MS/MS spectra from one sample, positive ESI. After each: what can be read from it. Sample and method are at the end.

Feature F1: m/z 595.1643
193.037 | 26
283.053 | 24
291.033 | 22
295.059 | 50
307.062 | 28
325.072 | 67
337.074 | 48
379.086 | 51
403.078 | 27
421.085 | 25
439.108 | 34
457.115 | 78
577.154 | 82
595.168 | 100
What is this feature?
Composition C27H31O15+; not identified further. Observed at 1.8 min.
Peak formulas, by exact mass: 595.168 = C27H31O15+ (precursor); 577.154 = C27H29O14+; 439.108 = C16H23O14+; 379.086 = C14H19O12+; 337.074 = C12H17O11+; 307.062 = C11H15O10+; 295.059 = C17H11O5+; 291.033 = C10H11O10+

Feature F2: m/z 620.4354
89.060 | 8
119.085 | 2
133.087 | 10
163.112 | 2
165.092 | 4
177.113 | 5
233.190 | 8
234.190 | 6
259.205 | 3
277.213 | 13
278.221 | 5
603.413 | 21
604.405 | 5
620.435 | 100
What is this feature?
Composition C32H62NO10+; not identified further. Likely class: Benzene and substituted derivatives. Observed at 10.4 min.
Peak formulas, by exact mass: 620.435 = C32H62NO10+ (precursor); 604.405 = C31H58NO10+; 603.413 = C32H59O10+; 277.213 = C18H29O2+; 259.205 = C18H27O+; 233.190 = C16H25O+; 177.113 = C8H17O4+; 163.112 = C11H15O+; 119.085 = C9H11+; 89.060 = C4H9O2+

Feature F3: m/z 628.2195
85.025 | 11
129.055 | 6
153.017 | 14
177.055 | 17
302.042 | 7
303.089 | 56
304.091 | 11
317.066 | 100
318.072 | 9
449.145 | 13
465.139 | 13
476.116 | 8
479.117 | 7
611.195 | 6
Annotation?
Composition C28H38NO15+; not identified further. Observed at 2.7 min.
Peak formulas, by exact mass: 611.195 = C28H35O15+; 479.117 = C22H23O12+; 465.139 = C22H25O11+; 317.066 = C16H13O7+; 177.055 = C10H9O3+; 153.017 = C7H5O4+; 129.055 = C6H9O3+

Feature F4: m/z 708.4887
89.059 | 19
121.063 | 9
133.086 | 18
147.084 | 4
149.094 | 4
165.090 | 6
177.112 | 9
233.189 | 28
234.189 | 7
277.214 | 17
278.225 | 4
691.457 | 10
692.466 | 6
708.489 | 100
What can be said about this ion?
Likely formula C36H66O12 ([M+NH4]+, ion C36H70NO12+). Observed at 11.4 min.
Chance of each structure for C36H66O12 [M+NH4]+: Octoxynol-11, CC(C)(C)CC(C)(C)c1ccc(OCCOCCOCCOCCOCCOCCOCCOCCOCCOCCOCCO)cc1: 57%; CCCCCCCCc1ccc(OCCOCCOCCOCCOCCOCCOCCOCCOCCOCCOCCO)cc1: 8%; other: 35%
Peak formulas, by exact mass: 708.489 = C36H70NO12+ (precursor); 691.457 = C36H67O12+; 277.214 = C18H29O2+; 233.189 = C16H25O+; 177.112 = C8H17O4+; 165.090 = C10H13O2+; 149.094 = C10H13O+; 133.086 = C6H13O3+; 121.063 = C8H9O+; 89.059 = C4H9O2+

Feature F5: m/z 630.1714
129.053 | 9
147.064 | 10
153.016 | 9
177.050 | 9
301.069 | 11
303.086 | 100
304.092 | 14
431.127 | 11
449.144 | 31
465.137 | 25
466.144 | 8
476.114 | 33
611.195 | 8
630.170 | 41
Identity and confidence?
No confident match or formula. Observed at 2.8 min.

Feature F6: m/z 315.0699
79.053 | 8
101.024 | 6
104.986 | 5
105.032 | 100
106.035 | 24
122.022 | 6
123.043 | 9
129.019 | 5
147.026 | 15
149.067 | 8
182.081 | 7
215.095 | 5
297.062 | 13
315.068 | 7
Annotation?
Composition C13H15O9+; not identified further. This ion alone may not settle the call. Observed at 1.1 min.
Peak formulas, by exact mass: 315.068 = C13H15O9+ (precursor); 297.062 = C13H13O8+; 129.019 = C5H5O4+; 123.043 = C7H7O2+; 105.032 = C7H5O+; 101.024 = C4H5O3+; 79.053 = C6H7+

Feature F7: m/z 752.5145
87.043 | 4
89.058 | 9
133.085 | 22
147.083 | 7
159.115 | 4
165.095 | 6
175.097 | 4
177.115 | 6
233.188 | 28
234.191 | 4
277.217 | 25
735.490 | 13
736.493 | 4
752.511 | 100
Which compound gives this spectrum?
Composition C38H74NO13+; not identified further. Observed at 10.9 min.
Peak formulas, by exact mass: 752.511 = C38H74NO13+ (precursor); 735.490 = C38H71O13+; 277.217 = C18H29O2+; 233.188 = C16H25O+; 175.097 = C8H15O4+; 159.115 = C12H15+; 133.085 = C6H13O3+; 89.058 = C4H9O2+; 87.043 = C4H7O2+

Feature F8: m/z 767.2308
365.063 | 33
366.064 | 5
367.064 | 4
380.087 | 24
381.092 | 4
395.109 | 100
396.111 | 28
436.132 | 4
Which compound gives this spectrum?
Composition C40H40NaO14+; not identified further. Likely class: Flavonoids. Observed at 5.7 min.

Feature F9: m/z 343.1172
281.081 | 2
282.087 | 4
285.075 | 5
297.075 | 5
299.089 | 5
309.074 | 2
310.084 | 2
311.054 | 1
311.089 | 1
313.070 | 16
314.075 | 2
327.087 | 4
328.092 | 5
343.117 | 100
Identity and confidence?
[M+H]+, C19H18O6, COc1ccc(-c2cc(=O)c3c(OC)c(OC)c(OC)cc3o2)cc1, Scutellarein tetramethyl ether [level 2]. Compound class: Flavonoids. Observed at 5.3 min.
Peak formulas, by exact mass: 343.117 = C19H19O6+ (precursor); 327.087 = C18H15O6+; 313.070 = C17H13O6+; 311.089 = C18H15O5+; 309.074 = C18H13O5+; 299.089 = C17H15O5+; 297.075 = C17H13O5+; 285.075 = C16H13O5+; 281.081 = C17H13O4+

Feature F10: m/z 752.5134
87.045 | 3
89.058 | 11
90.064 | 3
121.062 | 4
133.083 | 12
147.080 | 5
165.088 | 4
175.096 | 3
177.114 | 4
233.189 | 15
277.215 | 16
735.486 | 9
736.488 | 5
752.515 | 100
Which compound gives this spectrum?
Composition C38H74NO13+; not identified further. Observed at 12.6 min.
Peak formulas, by exact mass: 736.488 = C37H70NO13+; 735.486 = C38H71O13+; 277.215 = C18H29O2+; 233.189 = C16H25O+; 175.096 = C8H15O4+; 147.080 = C10H11O+; 89.058 = C4H9O2+; 87.045 = C4H7O2+

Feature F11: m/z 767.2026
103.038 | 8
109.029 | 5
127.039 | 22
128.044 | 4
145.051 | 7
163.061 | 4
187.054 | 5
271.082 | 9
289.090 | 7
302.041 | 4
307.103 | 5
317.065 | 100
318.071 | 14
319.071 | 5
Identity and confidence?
Composition C34H39O20+; not identified further. Observed at 3.3 min.
Peak formulas, by exact mass: 317.065 = C16H13O7+; 307.103 = C12H19O9+; 289.090 = C12H17O8+; 271.082 = C12H15O7+; 127.039 = C6H7O3+; 109.029 = C6H5O2+; 103.038 = C4H7O3+

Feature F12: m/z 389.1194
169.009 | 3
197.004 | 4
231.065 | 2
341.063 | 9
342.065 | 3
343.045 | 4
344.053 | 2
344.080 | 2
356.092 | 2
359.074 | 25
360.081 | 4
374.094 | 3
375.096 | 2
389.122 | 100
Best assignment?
[M+H]+ of C20H20O8: 5-Demethylnobiletin, COc1ccc(-c2cc(=O)c3c(O)c(OC)c(OC)c(OC)c3o2)cc1OC, or an isomer much like it. Likely class: Flavonoids. Observed at 6.0 min.
Chance of each structure for C20H20O8 [M+H]+: 5-Demethylnobiletin, COc1ccc(-c2cc(=O)c3c(O)c(OC)c(OC)c(OC)c3o2)cc1OC: 41%; UNII-8YB4C23QVN, COc1ccc(-c2cc(=O)c3c(OC)c(OC)c(O)c(OC)c3o2)cc1OC: 7%; other: 52%
Peak formulas, by exact mass: 389.122 = C20H21O8+ (precursor); 359.074 = C18H15O8+; 341.063 = C18H13O7+; 231.065 = C13H11O4+

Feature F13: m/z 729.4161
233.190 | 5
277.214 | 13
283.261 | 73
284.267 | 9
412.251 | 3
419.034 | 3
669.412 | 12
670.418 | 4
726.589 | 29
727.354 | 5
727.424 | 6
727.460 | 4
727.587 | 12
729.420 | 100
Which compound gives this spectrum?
Likely formula C36H66O12 ([M+K]+, ion C36H66KO12+). This ion alone may not settle the call. Observed at 13.7 min.
Peak formulas, by exact mass: 729.420 = C36H66KO12+ (precursor); 283.261 = C18H35O2+; 277.214 = C18H29O2+; 233.190 = C16H25O+

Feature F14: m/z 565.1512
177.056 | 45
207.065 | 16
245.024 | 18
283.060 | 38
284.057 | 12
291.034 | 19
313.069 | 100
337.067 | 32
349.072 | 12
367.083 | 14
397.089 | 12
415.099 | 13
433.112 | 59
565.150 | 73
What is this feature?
Likely formula C26H28O14 ([M+H]+, ion C26H29O14+). Observed at 1.9 min.
Peak formulas, by exact mass: 433.112 = C21H21O10+; 415.099 = C21H19O9+; 397.089 = C21H17O8+; 349.072 = C13H17O11+; 337.067 = C19H13O6+; 313.069 = C17H13O6+; 291.034 = C10H11O10+; 283.060 = C16H11O5+; 207.065 = C11H11O4+

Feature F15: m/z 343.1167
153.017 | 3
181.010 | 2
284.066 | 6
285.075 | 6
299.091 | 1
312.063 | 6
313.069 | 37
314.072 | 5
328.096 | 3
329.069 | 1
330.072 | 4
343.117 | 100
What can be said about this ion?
[M+H]+ of C19H18O6. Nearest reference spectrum 6-Demethoxytangeretin, COc1ccc(-c2cc(=O)c3c(OC)cc(OC)c(OC)c3o2)cc1; the fit is partial, so an isomer is as likely. (Flavonoids). Observed at 4.9 min.
Peak formulas, by exact mass: 343.117 = C19H19O6+ (precursor); 313.069 = C17H13O6+; 299.091 = C17H15O5+; 285.075 = C16H13O5+; 153.017 = C7H5O4+

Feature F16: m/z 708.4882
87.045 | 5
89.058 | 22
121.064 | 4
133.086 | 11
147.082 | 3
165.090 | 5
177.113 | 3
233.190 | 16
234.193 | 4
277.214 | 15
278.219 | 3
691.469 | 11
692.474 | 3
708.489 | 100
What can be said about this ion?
Likely formula C36H66O12 ([M+NH4]+, ion C36H70NO12+). Observed at 12.0 min.
Chance of each structure for C36H66O12 [M+NH4]+: Octoxynol-11, CC(C)(C)CC(C)(C)c1ccc(OCCOCCOCCOCCOCCOCCOCCOCCOCCOCCOCCO)cc1: 51%; CCCCCCCCc1ccc(OCCOCCOCCOCCOCCOCCOCCOCCOCCOCCOCCO)cc1: 11%; other: 38%
Peak formulas, by exact mass: 277.214 = C18H29O2+; 233.190 = C16H25O+; 177.113 = C8H17O4+; 165.090 = C10H13O2+; 133.086 = C6H13O3+; 121.064 = C8H9O+; 89.058 = C4H9O2+; 87.045 = C4H7O2+

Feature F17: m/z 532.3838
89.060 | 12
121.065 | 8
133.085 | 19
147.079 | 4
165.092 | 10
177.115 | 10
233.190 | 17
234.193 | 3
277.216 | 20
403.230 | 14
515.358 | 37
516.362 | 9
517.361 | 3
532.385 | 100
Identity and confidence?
Composition C28H54NO8+; not identified further. Likely class: Benzene and substituted derivatives. Observed at 10.9 min.
Peak formulas, by exact mass: 532.385 = C28H54NO8+ (precursor); 515.358 = C28H51O8+; 403.230 = C20H35O8+; 277.216 = C18H29O2+; 233.190 = C16H25O+; 147.079 = C10H11O+; 121.065 = C8H9O+

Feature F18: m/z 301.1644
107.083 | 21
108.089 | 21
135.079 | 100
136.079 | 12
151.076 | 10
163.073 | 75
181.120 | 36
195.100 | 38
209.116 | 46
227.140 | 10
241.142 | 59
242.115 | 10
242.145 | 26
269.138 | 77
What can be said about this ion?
Likely formula C15H24O6 ([M+H]+, ion C15H25O6+). Observed at 5.7 min.
Peak formulas, by exact mass: 269.138 = C14H21O5+; 241.142 = C13H21O4+; 209.116 = C12H17O3+; 195.100 = C11H15O3+; 181.120 = C11H17O2+; 163.073 = C10H11O2+; 151.076 = C9H11O2+; 135.079 = C9H11O+

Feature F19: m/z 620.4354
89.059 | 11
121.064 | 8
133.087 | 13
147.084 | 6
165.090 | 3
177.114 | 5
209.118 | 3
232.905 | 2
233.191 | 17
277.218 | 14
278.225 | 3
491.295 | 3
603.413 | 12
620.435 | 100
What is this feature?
Composition C32H62NO10+; not identified further. Likely class: Phenol ethers. Observed at 10.1 min.
Peak formulas, by exact mass: 620.435 = C32H62NO10+ (precursor); 603.413 = C32H59O10+; 233.191 = C16H25O+; 209.118 = C12H17O3+; 165.090 = C10H13O2+; 133.087 = C6H13O3+; 121.064 = C8H9O+; 89.059 = C4H9O2+

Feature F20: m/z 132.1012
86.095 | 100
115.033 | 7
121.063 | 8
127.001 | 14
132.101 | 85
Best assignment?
Likely formula C6H13NO2 ([M+H]+, ion C6H14NO2+). Likely class: Carboxylic acids and derivatives. Observed at 0.4 min.
Chance of each structure for C6H13NO2 [M+H]+: Isoleucine, CCC(C)C(N)C(=O)O: 30%; Leucine, CC(C)CC(N)C(=O)O: 4%; other: 66%
Peak formulas, by exact mass: 132.101 = C6H14NO2+ (precursor); 86.095 = C5H12N+

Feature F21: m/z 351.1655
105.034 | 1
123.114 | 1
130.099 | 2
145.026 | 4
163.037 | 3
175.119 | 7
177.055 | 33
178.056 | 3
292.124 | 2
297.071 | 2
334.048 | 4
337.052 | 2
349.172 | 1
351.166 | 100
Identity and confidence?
Likely formula C16H22N4O5 ([M+H]+, ion C16H23N4O5+). Likely class: Carboxylic acids and derivatives. Observed at 1.4 min.
Chance of each structure for C16H22N4O5 [M+H]+: COc1cc(C=CC(=O)NC(CCCNC(=N)N)C(=O)O)ccc1O (in silico): 20%; COc1ccc(C=CC(=O)NC(CCCN=C(N)N)C(=O)O)cc1O: 6%; other: 74%
Peak formulas, by exact mass: 351.166 = C16H23N4O5+ (precursor); 177.055 = C10H9O3+; 175.119 = C6H15N4O2+; 105.034 = C7H5O+

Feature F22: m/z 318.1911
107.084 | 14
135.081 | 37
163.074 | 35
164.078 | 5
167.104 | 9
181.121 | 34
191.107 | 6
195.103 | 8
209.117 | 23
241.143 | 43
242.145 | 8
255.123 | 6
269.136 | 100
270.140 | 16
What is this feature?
Likely formula C15H24O6 ([M+NH4]+, ion C15H28NO6+). Observed at 5.7 min.
Peak formulas, by exact mass: 269.136 = C14H21O5+; 255.123 = C13H19O5+; 241.143 = C13H21O4+; 209.117 = C12H17O3+; 191.107 = C12H15O2+; 181.121 = C11H17O2+; 163.074 = C10H11O2+; 135.081 = C9H11O+; 107.084 = C8H11+

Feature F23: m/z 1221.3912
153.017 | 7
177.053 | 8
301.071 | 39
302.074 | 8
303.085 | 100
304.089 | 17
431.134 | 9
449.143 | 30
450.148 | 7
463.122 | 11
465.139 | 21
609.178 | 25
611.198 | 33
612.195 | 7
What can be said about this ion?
Composition C56H69O30+; not identified further. Likely class: Flavonoids. Observed at 2.7 min.
Chance of each structure for C28H34O15 [2M+H]+: Hesperidin, COc1ccc(C2CC(=O)c3c(O)cc(OC4OC(COC5OC(C)C(O)C(O)C5O)C(O)C(O)C4O)cc3O2)cc1O: 30%; Neohesperidin, COc1ccc(C2CC(=O)c3c(O)cc(OC4OC(CO)C(O)C(O)C4OC4OC(C)C(O)C(O)C4O)cc3O2)cc1O: 15%; Clematin, COc1cc(C2CC(=O)c3c(O)cc(OC4OC(COC5OC(C)C(O)C(O)C5O)C(O)C(O)C4O)cc3O2)ccc1O: 4%; other: 51%
Peak formulas, by exact mass: 463.122 = C22H23O11+; 449.143 = C22H25O10+; 303.085 = C16H15O6+; 301.071 = C16H13O6+; 177.053 = C10H9O3+; 153.017 = C7H5O4+

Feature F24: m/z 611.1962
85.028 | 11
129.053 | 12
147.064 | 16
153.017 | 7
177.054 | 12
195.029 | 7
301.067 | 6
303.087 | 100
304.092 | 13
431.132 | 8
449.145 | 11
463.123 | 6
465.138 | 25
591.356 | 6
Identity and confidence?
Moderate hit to Hesperidin, OC1C(O)C(C)OC(OCC2OC(Oc3cc(O)c4c(c3)OC(c3ccc(OC)c(O)c3)CC4=O)C(O)C(O)C2O)C1O; C28H34O15 as [M+H]+. The formula is firmer than the structure. Alternative with the same formula: Neohesperidin (COc1ccc(C2CC(=O)c3c(O)cc(OC4OC(CO)C(O)C(O)C4OC4OC(C)C(O)C(O)C4O)cc3O2)cc1O). Class: Flavonoids. Observed at 2.5 min.
Peak formulas, by exact mass: 465.138 = C22H25O11+; 449.145 = C22H25O10+; 431.132 = C22H23O9+; 303.087 = C16H15O6+; 301.067 = C16H13O6+; 195.029 = C9H7O5+; 177.054 = C10H9O3+; 153.017 = C7H5O4+; 147.064 = C6H11O4+; 129.053 = C6H9O3+; 85.028 = C4H5O2+

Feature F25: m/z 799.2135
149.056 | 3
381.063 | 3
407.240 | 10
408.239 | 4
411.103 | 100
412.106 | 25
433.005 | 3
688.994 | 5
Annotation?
Composition C40H40NaO16+; not identified further. Likely class: Flavonoids. Observed at 6.1 min.

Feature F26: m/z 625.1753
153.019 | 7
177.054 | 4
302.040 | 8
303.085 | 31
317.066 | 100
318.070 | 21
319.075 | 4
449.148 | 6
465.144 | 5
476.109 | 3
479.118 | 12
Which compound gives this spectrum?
Composition C28H33O16+; not identified further. Likely class: Flavonoids. Observed at 2.7 min.
Peak formulas, by exact mass: 479.118 = C22H23O12+; 317.066 = C16H13O7+; 303.085 = C16H15O6+; 177.054 = C10H9O3+; 153.019 = C7H5O4+

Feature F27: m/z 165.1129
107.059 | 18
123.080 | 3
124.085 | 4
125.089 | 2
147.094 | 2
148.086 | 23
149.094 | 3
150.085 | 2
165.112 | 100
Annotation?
Composition C8H13N4+; not identified further. Observed at 14.6 min.
Chance of each structure for C8H12N4 [M+H]+: N'-(2,6-dimethylpyrimidin-4-yl)ethanimidamide, CC(N)=Nc1cc(C)nc(C)n1: 7%; CC1=NC(C)=NC(C)=NC(C)=N1 (in silico): 6%; N'-(4,6-dimethylpyrimidin-2-yl)ethanimidamide, CC(N)=Nc1nc(C)cc(C)n1: 6%; other: 81%
Peak formulas, by exact mass: 165.112 = C8H13N4+ (precursor); 148.086 = C8H10N3+; 107.059 = C6H7N2+

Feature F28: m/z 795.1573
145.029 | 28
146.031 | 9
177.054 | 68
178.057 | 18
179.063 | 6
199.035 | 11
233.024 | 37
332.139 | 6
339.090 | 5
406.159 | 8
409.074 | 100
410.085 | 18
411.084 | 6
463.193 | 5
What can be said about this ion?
Composition C32H36NaO22+; not identified further. Likely class: Organooxygen compounds. Observed at 1.5 min.
Peak formulas, by exact mass: 199.035 = C10H8NaO3+; 177.054 = C10H9O3+; 145.029 = C9H5O2+

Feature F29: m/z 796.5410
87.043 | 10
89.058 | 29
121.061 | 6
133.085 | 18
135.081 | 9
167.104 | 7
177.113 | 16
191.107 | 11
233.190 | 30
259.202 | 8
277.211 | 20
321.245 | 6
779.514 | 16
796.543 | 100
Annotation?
Composition C40H78NO14+; not identified further. Observed at 11.4 min.
Peak formulas, by exact mass: 779.514 = C40H75O14+; 233.190 = C16H25O+; 191.107 = C12H15O2+; 177.113 = C8H17O4+; 135.081 = C9H11O+; 133.085 = C6H13O3+; 89.058 = C4H9O2+; 87.043 = C4H7O2+

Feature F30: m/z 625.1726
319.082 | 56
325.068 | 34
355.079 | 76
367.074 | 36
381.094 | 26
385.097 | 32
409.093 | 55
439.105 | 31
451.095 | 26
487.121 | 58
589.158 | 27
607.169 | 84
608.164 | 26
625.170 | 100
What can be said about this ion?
Composition C28H33O16+; not identified further. Observed at 1.9 min.
Peak formulas, by exact mass: 625.170 = C28H33O16+ (precursor); 607.169 = C28H31O15+; 589.158 = C28H29O14+; 487.121 = C24H23O11+; 439.105 = C16H23O14+; 409.093 = C15H21O13+; 385.097 = C13H21O13+; 381.094 = C21H17O7+; 355.079 = C19H15O7+; 325.068 = C18H13O6+; 319.082 = C16H15O7+

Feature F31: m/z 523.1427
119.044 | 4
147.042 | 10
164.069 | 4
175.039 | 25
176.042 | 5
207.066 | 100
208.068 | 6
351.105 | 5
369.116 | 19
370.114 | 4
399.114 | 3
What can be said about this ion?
Likely formula C24H26O13 ([M+H]+, ion C24H27O13+). Likely class: Organooxygen compounds. Observed at 3.0 min.
Peak formulas, by exact mass: 369.116 = C17H21O9+; 351.105 = C17H19O8+; 207.066 = C11H11O4+; 175.039 = C10H7O3+

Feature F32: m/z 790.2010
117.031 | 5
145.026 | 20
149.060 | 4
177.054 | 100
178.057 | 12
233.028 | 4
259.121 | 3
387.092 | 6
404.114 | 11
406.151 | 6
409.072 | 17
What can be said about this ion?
Likely formula C16H18O11 ([2M+NH4]+, ion C32H40NO22+). This ion alone may not settle the call. Observed at 1.5 min.
Peak formulas, by exact mass: 387.092 = C16H19O11+; 177.054 = C10H9O3+

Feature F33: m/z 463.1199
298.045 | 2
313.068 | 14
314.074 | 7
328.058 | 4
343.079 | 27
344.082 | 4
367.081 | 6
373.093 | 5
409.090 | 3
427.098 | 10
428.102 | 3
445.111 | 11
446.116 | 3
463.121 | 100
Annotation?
Composition C22H23O11+; not identified further. Likely class: Flavonoids. Observed at 2.5 min.
Peak formulas, by exact mass: 463.121 = C22H23O11+ (precursor); 445.111 = C22H21O10+; 427.098 = C22H19O9+; 409.090 = C22H17O8+; 373.093 = C19H17O8+; 367.081 = C20H15O7+; 343.079 = C18H15O7+; 313.068 = C17H13O6+

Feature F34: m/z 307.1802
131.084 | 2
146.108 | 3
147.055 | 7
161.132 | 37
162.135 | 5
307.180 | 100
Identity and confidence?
Composition C20H23N2O+; not identified further. Likely class: Diazanaphthalenes. Observed at 8.2 min.
Peak formulas, by exact mass: 307.180 = C20H23N2O+ (precursor); 161.132 = C12H17+; 147.055 = C8H7N2O+; 131.084 = C10H11+

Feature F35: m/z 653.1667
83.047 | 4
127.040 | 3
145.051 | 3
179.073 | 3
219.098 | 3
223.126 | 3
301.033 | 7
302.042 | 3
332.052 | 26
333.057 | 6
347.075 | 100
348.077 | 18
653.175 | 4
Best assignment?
Composition C29H33O17+; not identified further. Observed at 2.9 min.
Peak formulas, by exact mass: 653.175 = C29H33O17+ (precursor); 347.075 = C17H15O8+; 301.033 = C15H9O7+

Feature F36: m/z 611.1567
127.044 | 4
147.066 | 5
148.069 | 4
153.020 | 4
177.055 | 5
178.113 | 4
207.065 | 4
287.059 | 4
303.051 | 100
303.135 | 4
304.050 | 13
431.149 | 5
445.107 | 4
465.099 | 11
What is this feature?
Composition C27H31O16+; not identified further. Likely class: Flavonoids. Observed at 2.4 min.
Chance of each structure for C27H30O16 [M+H]+: RUTIN, CC1OC(OCC2OC(Oc3c(-c4ccc(O)c(O)c4)oc4cc(O)cc(O)c4c3=O)C(O)C(O)C2O)C(O)C(O)C1O: 7%; CC(O)C1OC(Oc2cc(O)cc3oc(-c4ccc(O)c(O)c4)c(OC4OC(C(O)CO)C(O)C4O)c(=O)c23)C(O)C1O: 3%; other: 90%
Peak formulas, by exact mass: 465.099 = C21H21O12+; 303.135 = C21H19O2+; 303.051 = C15H11O7+; 177.055 = C10H9O3+; 147.066 = C6H11O4+

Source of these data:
Organism or sample type: Citrus sinensis
Mass spectrometer: maXis 4G
Extract: ethanol (100%)
Material: leaf
Study: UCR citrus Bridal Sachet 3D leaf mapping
Tags: citrus, orange, HLB, greening, leaf
